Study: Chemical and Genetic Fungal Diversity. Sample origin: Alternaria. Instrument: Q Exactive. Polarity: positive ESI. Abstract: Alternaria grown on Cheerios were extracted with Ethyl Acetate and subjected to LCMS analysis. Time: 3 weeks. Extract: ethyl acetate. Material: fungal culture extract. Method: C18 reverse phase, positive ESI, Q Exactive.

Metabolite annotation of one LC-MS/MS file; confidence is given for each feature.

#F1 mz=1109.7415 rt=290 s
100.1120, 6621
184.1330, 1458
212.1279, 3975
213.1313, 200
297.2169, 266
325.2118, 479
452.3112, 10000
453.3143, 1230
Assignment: Composition C56H101N8O14+; not identified further. Another ion of the same compound would help confirm this.
Peaks:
100.1120 = C6H14N+
184.1330 = C10H18NO2+
212.1279 = C11H18NO3+
325.2118 = C17H29N2O4+
452.3112 = C24H42N3O5+

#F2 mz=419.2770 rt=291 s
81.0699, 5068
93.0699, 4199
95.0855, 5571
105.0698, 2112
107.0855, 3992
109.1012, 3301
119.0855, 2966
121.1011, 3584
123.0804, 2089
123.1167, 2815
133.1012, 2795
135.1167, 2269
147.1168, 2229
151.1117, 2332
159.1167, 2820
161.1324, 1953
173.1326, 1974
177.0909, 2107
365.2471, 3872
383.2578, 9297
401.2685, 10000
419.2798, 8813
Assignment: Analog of Digitoxigenin (CC12CCC(O)CC1CCC1C2CCC2(C)C(C3=CC(=O)OC3)CCC12O); mass difference +44.0262, +C2H4O. Ion C25H39O5+, neutral C25H38O5. The formula is firmer than the structure.
Peaks:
81.0699 = C6H9+
93.0699 = C7H9+
95.0855 = C7H11+
105.0698 = C8H9+
107.0855 = C8H11+
109.1012 = C8H13+
119.0855 = C9H11+
121.1011 = C9H13+
123.0804 = C8H11O+
133.1012 = C10H13+
135.1167 = C10H15+
147.1168 = C11H15+
151.1117 = C10H15O+
159.1167 = C12H15+
161.1324 = C12H17+
173.1326 = C13H17+
177.0909 = C11H13O2+
365.2471 = C25H33O2+ (3 H2O lost)
383.2578 = C25H35O3+ (2 H2O lost)
401.2685 = C25H37O4+ (H2O lost)
419.2798 = C25H39O5+ precursor

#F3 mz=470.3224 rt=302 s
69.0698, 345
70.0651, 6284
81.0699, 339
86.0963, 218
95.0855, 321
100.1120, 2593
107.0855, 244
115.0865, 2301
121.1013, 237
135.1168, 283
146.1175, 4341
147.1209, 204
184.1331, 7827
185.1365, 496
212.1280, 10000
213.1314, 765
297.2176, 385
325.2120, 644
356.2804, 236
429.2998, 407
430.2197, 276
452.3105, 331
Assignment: Ion C24H44N3O6+, likely [M+H]+ of C24H43N3O6; structure open.
Peaks:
70.0651 = C4H8N+
100.1120 = C6H14N+
115.0865 = C5H11N2O+
146.1175 = C7H16NO2+
184.1331 = C10H18NO2+
212.1280 = C11H18NO3+
325.2120 = C17H29N2O4+

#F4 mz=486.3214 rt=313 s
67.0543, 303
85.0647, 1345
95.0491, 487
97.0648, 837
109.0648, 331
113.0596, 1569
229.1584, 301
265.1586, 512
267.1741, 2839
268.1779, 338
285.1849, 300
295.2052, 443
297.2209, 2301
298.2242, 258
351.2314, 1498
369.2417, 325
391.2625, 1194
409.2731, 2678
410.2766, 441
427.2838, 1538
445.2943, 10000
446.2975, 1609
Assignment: Composition C29H44NO5+; not identified further. Another ion of the same compound would help confirm this.
Peaks:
85.0647 = C5H9O+
95.0491 = C6H7O+
97.0648 = C6H9O+
113.0596 = C6H9O2+
265.1586 = C19H21O+
267.1741 = C19H23O+
295.2052 = C21H27O+
297.2209 = C21H29O+
351.2314 = C24H31O2+
391.2625 = C27H35O2+ (C2H9NO3 lost)
409.2731 = C27H37O3+ (C2H7NO2 lost)
427.2838 = C27H39O4+ (C2H5NO lost)
445.2943 = C27H41O5+ (C2H3N lost)

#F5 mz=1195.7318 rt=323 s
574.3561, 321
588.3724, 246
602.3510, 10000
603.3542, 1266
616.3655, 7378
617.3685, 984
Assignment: Unassigned.

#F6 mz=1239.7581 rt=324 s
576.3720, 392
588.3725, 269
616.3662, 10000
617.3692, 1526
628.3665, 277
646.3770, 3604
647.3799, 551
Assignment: No annotation.

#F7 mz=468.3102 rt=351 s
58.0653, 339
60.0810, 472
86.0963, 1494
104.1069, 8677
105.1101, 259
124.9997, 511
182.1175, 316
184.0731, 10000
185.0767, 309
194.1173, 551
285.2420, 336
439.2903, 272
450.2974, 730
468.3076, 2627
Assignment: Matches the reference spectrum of LPC 14:0: C22H47NO7P, ion [M]+.
Peaks:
60.0810 = C3H10N+
86.0963 = C5H12N+
104.1069 = C5H14NO+
124.9997 = C2H6O4P+
184.0731 = C5H15NO4P+
285.2420 = C17H33O3+
450.2974 = C22H45NO6P+ (H2O lost)
468.3076 = C22H47NO7P+ precursor

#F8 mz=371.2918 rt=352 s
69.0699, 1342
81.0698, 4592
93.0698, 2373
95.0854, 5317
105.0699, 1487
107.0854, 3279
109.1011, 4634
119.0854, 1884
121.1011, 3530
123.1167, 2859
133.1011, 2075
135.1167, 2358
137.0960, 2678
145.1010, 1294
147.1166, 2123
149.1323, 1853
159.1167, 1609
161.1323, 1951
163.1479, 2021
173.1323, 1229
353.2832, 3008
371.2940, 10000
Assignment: Level 4: C23H40O2 | [M+Na]+.
Peaks:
69.0699 = C5H9+
81.0698 = C6H9+
93.0698 = C7H9+
95.0854 = C7H11+
105.0699 = C8H9+
107.0854 = C8H11+
109.1011 = C8H13+
119.0854 = C9H11+
121.1011 = C9H13+
123.1167 = C9H15+
133.1011 = C10H13+
135.1167 = C10H15+
137.0960 = C9H13O+
145.1010 = C11H13+
147.1166 = C11H15+
149.1323 = C11H17+
159.1167 = C12H15+
161.1323 = C12H17+
163.1479 = C12H19+
173.1323 = C13H17+
371.2940 = C23H40NaO2+ precursor

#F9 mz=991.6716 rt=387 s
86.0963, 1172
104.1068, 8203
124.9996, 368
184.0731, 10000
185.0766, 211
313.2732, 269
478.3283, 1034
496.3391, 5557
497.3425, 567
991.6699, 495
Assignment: Composition C48H101N2O14P2+; not identified further. Class: Glycerophospholipids.
Peaks:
86.0963 = C5H12N+
104.1068 = C5H14NO+
184.0731 = C5H15NO4P+
478.3283 = C24H49NO6P+
496.3391 = C24H51NO7P+
991.6699 = C48H101N2O14P2+ precursor

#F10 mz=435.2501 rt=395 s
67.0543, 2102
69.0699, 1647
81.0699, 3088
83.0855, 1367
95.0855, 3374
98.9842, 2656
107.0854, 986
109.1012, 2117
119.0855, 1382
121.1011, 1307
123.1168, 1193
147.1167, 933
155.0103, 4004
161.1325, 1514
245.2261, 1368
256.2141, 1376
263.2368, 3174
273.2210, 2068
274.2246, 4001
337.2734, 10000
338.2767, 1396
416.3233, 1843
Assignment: Ion C21H40O7P+, likely [M+H]+ of C21H39O7P; structure open.
Peaks:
67.0543 = C5H7+
69.0699 = C5H9+
81.0699 = C6H9+
83.0855 = C6H11+
95.0855 = C7H11+
98.9842 = H4O4P+
107.0854 = C8H11+
109.1012 = C8H13+
119.0855 = C9H11+
121.1011 = C9H13+
123.1168 = C9H15+
147.1167 = C11H15+
155.0103 = C3H8O5P+
161.1325 = C12H17+
245.2261 = C18H29+
263.2368 = C18H31O+
273.2210 = C19H29O+
337.2734 = C21H37O3+ (H3PO4 lost)

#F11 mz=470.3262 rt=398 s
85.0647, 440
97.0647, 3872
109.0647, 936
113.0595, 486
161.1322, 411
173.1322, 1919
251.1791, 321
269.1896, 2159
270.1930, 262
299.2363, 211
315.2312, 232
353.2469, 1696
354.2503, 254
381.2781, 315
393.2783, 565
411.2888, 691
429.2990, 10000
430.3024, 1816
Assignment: Composition C29H44NO4+; not identified further. Another ion of the same compound would help confirm this.
Peaks:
85.0647 = C5H9O+
97.0647 = C6H9O+
109.0647 = C7H9O+
113.0595 = C6H9O2+
161.1322 = C12H17+
173.1322 = C13H17+
269.1896 = C19H25O+
353.2469 = C24H33O2+
393.2783 = C27H37O2+ (C2H7NO2 lost)
411.2888 = C27H39O3+ (C2H5NO lost)
429.2990 = C27H41O4+ (C2H3N lost)

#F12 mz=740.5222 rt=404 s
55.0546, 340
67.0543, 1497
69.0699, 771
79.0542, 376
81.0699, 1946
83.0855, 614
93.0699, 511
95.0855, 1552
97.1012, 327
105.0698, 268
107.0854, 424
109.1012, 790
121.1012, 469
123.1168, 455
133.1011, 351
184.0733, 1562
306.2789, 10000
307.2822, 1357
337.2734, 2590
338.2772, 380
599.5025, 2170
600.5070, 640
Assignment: Composition C41H75NO8P+; not identified further. Class: Glycerophospholipids.
Peaks:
67.0543 = C5H7+
69.0699 = C5H9+
81.0699 = C6H9+
83.0855 = C6H11+
93.0699 = C7H9+
95.0855 = C7H11+
107.0854 = C8H11+
109.1012 = C8H13+
121.1012 = C9H13+
123.1168 = C9H15+
184.0733 = C5H15NO4P+
306.2789 = C20H36NO+
337.2734 = C21H37O3+
599.5025 = C39H67O4+

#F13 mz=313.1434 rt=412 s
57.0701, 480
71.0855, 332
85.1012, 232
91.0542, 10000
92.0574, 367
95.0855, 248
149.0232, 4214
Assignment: Composition C19H21O4+; not identified further. Class: Benzene and substituted derivatives.
Peaks:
57.0701 = C4H9+
91.0542 = C7H7+
149.0232 = C8H5O3+

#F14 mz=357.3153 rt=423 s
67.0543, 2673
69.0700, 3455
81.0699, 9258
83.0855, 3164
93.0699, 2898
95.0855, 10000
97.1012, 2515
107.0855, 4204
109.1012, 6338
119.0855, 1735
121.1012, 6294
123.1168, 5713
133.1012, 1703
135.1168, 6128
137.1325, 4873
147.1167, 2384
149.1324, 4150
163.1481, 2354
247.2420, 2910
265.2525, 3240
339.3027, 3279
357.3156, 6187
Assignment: Level 3: related to the [M+H-H2O]+ ion of Allobetulin, CC1(C)CCC23CCC4(C)C(CCC5C6(C)CCC(O)C(C)(C)C6CCC54C)C2C1OC3, with -C5H8 (-68.0626 Da). Ion formula C25H41O+. Treat the relationship as a lead only.
Peaks:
67.0543 = C5H7+
69.0700 = C5H9+
81.0699 = C6H9+
83.0855 = C6H11+
93.0699 = C7H9+
95.0855 = C7H11+
97.1012 = C7H13+
107.0855 = C8H11+
109.1012 = C8H13+
119.0855 = C9H11+
121.1012 = C9H13+
123.1168 = C9H15+
133.1012 = C10H13+
135.1168 = C10H15+
137.1325 = C10H17+
147.1167 = C11H15+
149.1324 = C11H17+
163.1481 = C12H19+
357.3156 = C25H41O+ precursor

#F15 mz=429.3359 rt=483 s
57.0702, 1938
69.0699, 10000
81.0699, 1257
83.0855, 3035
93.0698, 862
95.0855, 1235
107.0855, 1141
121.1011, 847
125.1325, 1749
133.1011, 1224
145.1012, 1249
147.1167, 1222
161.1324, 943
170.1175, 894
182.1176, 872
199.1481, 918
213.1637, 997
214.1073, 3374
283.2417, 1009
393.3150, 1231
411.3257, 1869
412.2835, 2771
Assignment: Composition C28H45O3+; not identified further.
Peaks:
57.0702 = C4H9+
69.0699 = C5H9+
81.0699 = C6H9+
83.0855 = C6H11+
93.0698 = C7H9+
95.0855 = C7H11+
107.0855 = C8H11+
121.1011 = C9H13+
125.1325 = C9H17+
133.1011 = C10H13+
145.1012 = C11H13+
147.1167 = C11H15+
161.1324 = C12H17+
199.1481 = C15H19+
213.1637 = C16H21+
283.2417 = C21H31+
393.3150 = C28H41O+ (2 H2O lost)
411.3257 = C28H43O2+ (H2O lost)

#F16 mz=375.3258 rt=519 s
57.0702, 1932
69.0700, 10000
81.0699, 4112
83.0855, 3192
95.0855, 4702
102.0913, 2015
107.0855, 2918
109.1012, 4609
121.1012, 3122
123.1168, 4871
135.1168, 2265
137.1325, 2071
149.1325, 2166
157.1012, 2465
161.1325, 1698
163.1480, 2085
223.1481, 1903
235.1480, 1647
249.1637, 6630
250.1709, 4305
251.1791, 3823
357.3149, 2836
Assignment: Composition C25H43O2+; not identified further.
Peaks:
57.0702 = C4H9+
69.0700 = C5H9+
81.0699 = C6H9+
83.0855 = C6H11+
95.0855 = C7H11+
107.0855 = C8H11+
109.1012 = C8H13+
121.1012 = C9H13+
123.1168 = C9H15+
135.1168 = C10H15+
137.1325 = C10H17+
149.1325 = C11H17+
157.1012 = C12H13+
161.1325 = C12H17+
163.1480 = C12H19+
357.3149 = C25H41O+ (H2O lost)

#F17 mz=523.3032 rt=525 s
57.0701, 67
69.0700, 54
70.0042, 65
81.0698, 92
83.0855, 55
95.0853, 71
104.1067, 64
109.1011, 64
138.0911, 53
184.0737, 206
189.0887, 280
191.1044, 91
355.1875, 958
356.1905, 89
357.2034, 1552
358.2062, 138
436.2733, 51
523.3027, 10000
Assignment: Ion C30H44NaO6+, likely [M+Na]+ of C30H44O6; structure open.
Peaks:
57.0701 = C4H9+
81.0698 = C6H9+
95.0853 = C7H11+
109.1011 = C8H13+
184.0737 = C9H12O4+•
189.0887 = C10H14NaO2+
191.1044 = C10H16NaO2+
355.1875 = C20H28NaO4+
357.2034 = C20H30NaO4+
523.3027 = C30H44NaO6+ precursor
